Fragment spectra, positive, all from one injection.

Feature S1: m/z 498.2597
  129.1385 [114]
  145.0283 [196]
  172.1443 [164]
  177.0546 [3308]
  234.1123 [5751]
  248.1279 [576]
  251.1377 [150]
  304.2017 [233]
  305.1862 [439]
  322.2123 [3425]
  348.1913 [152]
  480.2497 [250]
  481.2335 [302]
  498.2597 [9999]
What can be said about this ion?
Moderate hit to Di-feruloyl-spermidine, COc1cc(C=CC(=O)NCCCCNCCCNC(=O)C=Cc2ccc(O)c(OC)c2)ccc1O; C27H35N3O6 as [M+H]+. The formula is firmer than the structure. Class: Phenols. tR 273 s.
Peak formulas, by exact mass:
- 145.0283 C9H5O2+
- 177.0546 C10H9O3+
- 234.1123 C13H16NO3+
- 305.1862 C17H25N2O3+
- 322.2123 C17H28N3O3+
- 498.2597 C27H36N3O6+ precursor

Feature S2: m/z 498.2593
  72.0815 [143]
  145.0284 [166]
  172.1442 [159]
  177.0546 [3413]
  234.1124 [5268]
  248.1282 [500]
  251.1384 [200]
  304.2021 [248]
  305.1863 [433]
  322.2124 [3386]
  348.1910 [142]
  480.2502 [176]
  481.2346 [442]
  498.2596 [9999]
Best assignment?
Composition C27H36N3O6+; not identified further. Confidence 1.00. tR 274 s.
Peak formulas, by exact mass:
- 177.0546 C10H9O3+
- 234.1124 C13H16NO3+
- 248.1282 C14H18NO3+
- 304.2021 C17H26N3O2+
- 305.1863 C17H25N2O3+
- 322.2124 C17H28N3O3+
- 481.2346 C27H33N2O6+
- 498.2596 C27H36N3O6+ precursor

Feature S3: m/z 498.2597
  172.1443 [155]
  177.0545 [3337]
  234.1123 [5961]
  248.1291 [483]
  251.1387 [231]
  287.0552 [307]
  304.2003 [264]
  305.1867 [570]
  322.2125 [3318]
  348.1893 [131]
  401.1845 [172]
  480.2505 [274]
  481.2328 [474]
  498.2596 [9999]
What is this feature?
Formula C27H35N3O6, ion [M+H]+. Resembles Di-feruloyl-spermidine (c1(OC)cc(C=CC(=O)NCCCNCCCCNC(=O)C=Cc2ccc(O)c(OC)c2)ccc1O) but not peak for peak; possibly an isomer. tR 275 s.
Peak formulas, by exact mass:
- 177.0545 C10H9O3+
- 234.1123 C13H16NO3+
- 305.1867 C17H25N2O3+
- 322.2125 C17H28N3O3+
- 498.2596 C27H36N3O6+ precursor

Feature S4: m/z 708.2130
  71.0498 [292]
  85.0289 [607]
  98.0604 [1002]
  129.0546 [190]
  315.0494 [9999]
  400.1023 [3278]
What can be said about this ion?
C32H38NO17+; most likely C32H37NO17 as [M+H]+. No structure assigned. Confidence 0.95. tR 279 s.
Peak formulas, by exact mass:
- 85.0289 C4H5O2+
- 98.0604 C5H8NO+
- 315.0494 C16H11O7+
- 400.1023 C20H18NO8+

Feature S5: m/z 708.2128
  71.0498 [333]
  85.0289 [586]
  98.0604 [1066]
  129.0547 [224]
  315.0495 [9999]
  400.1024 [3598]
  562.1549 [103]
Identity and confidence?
C32H38NO17+; most likely C32H37NO17 as [M+H]+. No structure assigned. Confidence 0.95. tR 280 s.
Peak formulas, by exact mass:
- 85.0289 C4H5O2+
- 98.0604 C5H8NO+
- 315.0495 C16H11O7+
- 400.1024 C20H18NO8+

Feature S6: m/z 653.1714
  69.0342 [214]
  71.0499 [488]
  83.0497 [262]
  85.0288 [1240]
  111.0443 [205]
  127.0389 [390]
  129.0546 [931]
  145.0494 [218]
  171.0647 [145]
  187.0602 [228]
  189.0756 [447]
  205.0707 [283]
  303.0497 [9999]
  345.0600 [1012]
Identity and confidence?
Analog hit: Rhodiosin | CC1OC(Oc2cc(O)c3c(=O)c(O)c(-c4ccc(O)cc4)oc3c2O)C(O)C(OC2OC(CO)C(O)C(O)C2O)C1O | [M+H]+ | delta +42.0106 | +C2H2O. That gives C29H32O17 ([M+H]+). The scaffold is a hypothesis. tR 285 s.
Peak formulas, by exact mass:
- 69.0342 C4H5O+
- 85.0288 C4H5O2+
- 111.0443 C6H7O2+
- 127.0389 C6H7O3+
- 129.0546 C6H9O3+
- 145.0494 C6H9O4+
- 171.0647 C8H11O4+
- 187.0602 C8H11O5+
- 189.0756 C8H13O5+
- 205.0707 C8H13O6+
- 303.0497 C15H11O7+
- 345.0600 C17H13O8+

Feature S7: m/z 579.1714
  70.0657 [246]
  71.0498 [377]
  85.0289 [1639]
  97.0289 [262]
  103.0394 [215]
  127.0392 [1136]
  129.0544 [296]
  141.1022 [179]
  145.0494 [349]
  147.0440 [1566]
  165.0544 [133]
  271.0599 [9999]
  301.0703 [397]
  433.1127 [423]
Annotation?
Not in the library, but it fragments like kaempferol-3-O-rutinoside (CC1OC(OCC2OC(Oc3c(-c4ccc(O)cc4)oc4cc(O)cc(O)c4c3=O)C(O)C(O)C2O)C(O)C(O)C1O) offset by -15.9949 = -O. Ion C27H31O14+, neutral C27H30O14. Suggests one oxygen fewer (a deoxy form). The formula is firmer than the structure. tR 285 s.
Peak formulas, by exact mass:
- 71.0498 C4H7O+
- 85.0289 C4H5O2+
- 97.0289 C5H5O2+
- 129.0544 C6H9O3+
- 145.0494 C6H9O4+
- 271.0599 C15H11O5+
- 433.1127 C21H21O10+

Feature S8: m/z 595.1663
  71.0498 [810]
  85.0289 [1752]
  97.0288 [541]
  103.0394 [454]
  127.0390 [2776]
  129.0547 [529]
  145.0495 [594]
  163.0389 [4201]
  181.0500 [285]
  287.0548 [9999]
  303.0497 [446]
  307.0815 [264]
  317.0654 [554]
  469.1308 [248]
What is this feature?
Composition C27H31O15+; not identified further. Confidence 1.00. tR 286 s.
Peak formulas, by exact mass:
- 71.0498 C4H7O+
- 85.0289 C4H5O2+
- 97.0288 C5H5O2+
- 103.0394 C4H7O3+
- 127.0390 C6H7O3+
- 129.0547 C6H9O3+
- 145.0495 C6H9O4+
- 163.0389 C9H7O3+
- 287.0548 C15H11O6+
- 303.0497 C15H11O7+
- 317.0654 C16H13O7+

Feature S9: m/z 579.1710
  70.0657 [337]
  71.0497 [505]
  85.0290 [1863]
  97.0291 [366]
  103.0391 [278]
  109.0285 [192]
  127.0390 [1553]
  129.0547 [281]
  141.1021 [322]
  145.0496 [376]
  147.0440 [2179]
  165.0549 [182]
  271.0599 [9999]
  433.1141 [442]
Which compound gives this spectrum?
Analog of kaempferol-3-O-rutinoside (CC1OC(OCC2OC(Oc3c(-c4ccc(O)cc4)oc4cc(O)cc(O)c4c3=O)C(O)C(O)C2O)C(O)C(O)C1O); mass difference -15.9949, -O. So [M+H]+ of C27H30O14. The formula is firmer than the structure. tR 287 s.
Peak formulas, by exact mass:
- 71.0497 C4H7O+
- 85.0290 C4H5O2+
- 97.0291 C5H5O2+
- 129.0547 C6H9O3+
- 145.0496 C6H9O4+
- 271.0599 C15H11O5+
- 433.1141 C21H21O10+

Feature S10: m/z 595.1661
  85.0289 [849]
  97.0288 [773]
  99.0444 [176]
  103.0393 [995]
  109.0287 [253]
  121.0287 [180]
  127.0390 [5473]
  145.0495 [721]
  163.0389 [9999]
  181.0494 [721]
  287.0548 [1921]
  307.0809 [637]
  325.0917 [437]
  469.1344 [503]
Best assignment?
Composition C27H31O15+; not identified further. Confidence 1.00. tR 288 s.
Peak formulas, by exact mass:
- 85.0289 C4H5O2+
- 97.0288 C5H5O2+
- 103.0393 C4H7O3+
- 127.0390 C6H7O3+
- 145.0495 C6H9O4+
- 163.0389 C9H7O3+
- 181.0494 C9H9O4+
- 287.0548 C15H11O6+
- 307.0809 C15H15O7+
- 325.0917 C15H17O8+
- 469.1344 C21H25O12+

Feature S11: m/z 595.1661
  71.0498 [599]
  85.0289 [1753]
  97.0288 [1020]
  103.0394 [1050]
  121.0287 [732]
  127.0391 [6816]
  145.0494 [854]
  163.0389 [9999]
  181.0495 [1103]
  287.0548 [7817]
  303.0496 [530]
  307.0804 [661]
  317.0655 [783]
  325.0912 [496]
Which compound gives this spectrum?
Composition C27H31O15+; not identified further. Confidence 1.00. tR 290 s.
Peak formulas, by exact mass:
- 71.0498 C4H7O+
- 85.0289 C4H5O2+
- 97.0288 C5H5O2+
- 103.0394 C4H7O3+
- 121.0287 C7H5O2+
- 127.0391 C6H7O3+
- 145.0494 C6H9O4+
- 163.0389 C9H7O3+
- 181.0495 C9H9O4+
- 287.0548 C15H11O6+
- 303.0496 C15H11O7+
- 317.0655 C16H13O7+

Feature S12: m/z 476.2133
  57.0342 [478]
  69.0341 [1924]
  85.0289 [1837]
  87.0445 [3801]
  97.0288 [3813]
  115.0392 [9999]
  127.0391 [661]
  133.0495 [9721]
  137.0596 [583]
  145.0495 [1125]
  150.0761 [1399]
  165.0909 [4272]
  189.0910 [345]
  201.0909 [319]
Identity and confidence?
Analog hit: a known compound | CC(C)=CCc1cc(OC2OC(COC3OCC(O)(CO)C3O)C(O)C(O)C2O)ccc1O | [M+NH4]+ | delta -14.0157 | -CH2. Likely C21H30O11, observed as [M+NH4]+. Probably one CH2 fewer (demethylated form or lower homolog); the site is not known. The scaffold is a hypothesis. tR 290 s.
Peak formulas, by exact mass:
- 57.0342 C3H5O+
- 69.0341 C4H5O+
- 85.0289 C4H5O2+
- 87.0445 C4H7O2+
- 97.0288 C5H5O2+
- 115.0392 C5H7O3+
- 127.0391 C6H7O3+
- 133.0495 C5H9O4+
- 145.0495 C6H9O4+
- 150.0761 C5H12NO4+
- 165.0909 C10H13O2+
- 189.0910 C12H13O2+

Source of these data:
Organism: Styphnolobium japonicum
Mass spectrometer: Orbitrap Fusion
Setting: botanical garden, adult live plants
Project: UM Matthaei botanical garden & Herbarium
